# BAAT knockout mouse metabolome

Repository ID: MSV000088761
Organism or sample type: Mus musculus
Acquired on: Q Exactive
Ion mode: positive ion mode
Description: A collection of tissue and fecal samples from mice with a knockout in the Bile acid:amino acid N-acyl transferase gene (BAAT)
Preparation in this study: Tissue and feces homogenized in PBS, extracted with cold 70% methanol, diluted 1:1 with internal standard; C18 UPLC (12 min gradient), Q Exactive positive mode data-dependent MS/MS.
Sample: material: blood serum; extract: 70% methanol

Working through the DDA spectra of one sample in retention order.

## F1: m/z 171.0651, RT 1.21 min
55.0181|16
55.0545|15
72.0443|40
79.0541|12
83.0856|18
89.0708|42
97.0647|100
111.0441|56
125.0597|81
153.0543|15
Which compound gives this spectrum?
Ion formula C8H11O4+; adduct and structure open.
Assigned peaks: 55.0181 C3H3O+; 55.0545 C4H7+; 79.0541 C6H7+ (C2H4O4 lost); 83.0856 C6H11+ (C2O4 lost); 97.0647 C6H9O+ (C2H2O3 lost); 111.0441 C6H7O2+ (C2H4O2 lost); 125.0597 C7H9O2+ (CH2O2 lost); 153.0543 C8H9O3+ (H2O lost)

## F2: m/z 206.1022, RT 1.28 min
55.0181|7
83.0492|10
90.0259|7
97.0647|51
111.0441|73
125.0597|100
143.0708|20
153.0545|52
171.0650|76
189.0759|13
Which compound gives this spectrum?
Ion C8H16NO5+, likely [M+NH4]+ of C8H12O5; structure open.
Assigned peaks: 55.0181 C3H3O+; 83.0492 C5H7O+; 97.0647 C6H9O+; 111.0441 C6H7O2+ (C2H9NO3 lost); 125.0597 C7H9O2+ (CH7NO3 lost); 143.0708 C7H11O3+ (CH5NO2 lost); 153.0545 C8H9O3+ (2 H2O + NH3 lost); 171.0650 C8H11O4+ (H2O + NH3 lost); 189.0759 C8H13O5+ (NH3 lost)

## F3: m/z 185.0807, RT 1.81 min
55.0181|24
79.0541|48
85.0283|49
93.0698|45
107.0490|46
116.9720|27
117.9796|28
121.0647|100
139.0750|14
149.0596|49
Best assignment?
Ion formula C9H13O4+; adduct and structure open.
Assigned peaks: 55.0181 C3H3O+; 79.0541 C6H7+; 85.0283 C4H5O2+; 93.0698 C7H9+ (C2H4O4 lost); 107.0490 C7H7O+ (C2H6O3 lost); 121.0647 C8H9O+ (CH2O2 + H2O lost); 139.0750 C8H11O2+ (CH2O2 lost); 149.0596 C9H9O2+ (2 H2O lost)

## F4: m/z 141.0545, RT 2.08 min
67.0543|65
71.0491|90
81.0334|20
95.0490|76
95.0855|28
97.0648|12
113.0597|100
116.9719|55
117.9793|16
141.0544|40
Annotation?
Ion formula C7H9O3+; adduct and structure open.
Assigned peaks: 67.0543 C5H7+ (C2H2O3 lost); 71.0491 C4H7O+ (C3H2O2 lost); 81.0334 C5H5O+ (C2H4O2 lost); 95.0490 C6H7O+ (CH2O2 lost); 97.0648 C6H9O+ (CO2 lost); 113.0597 C6H9O2+ (CO lost); 141.0544 C7H9O3+ (precursor)

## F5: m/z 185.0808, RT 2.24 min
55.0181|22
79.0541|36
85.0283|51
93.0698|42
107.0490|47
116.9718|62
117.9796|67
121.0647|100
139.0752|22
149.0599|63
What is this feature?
Ion formula C9H13O4+; adduct and structure open.
Assigned peaks: 55.0181 C3H3O+; 79.0541 C6H7+; 85.0283 C4H5O2+; 93.0698 C7H9+ (C2H4O4 lost); 107.0490 C7H7O+ (C2H6O3 lost); 121.0647 C8H9O+ (CH2O2 + H2O lost); 139.0752 C8H11O2+ (CH2O2 lost); 149.0599 C9H9O2+ (2 H2O lost)
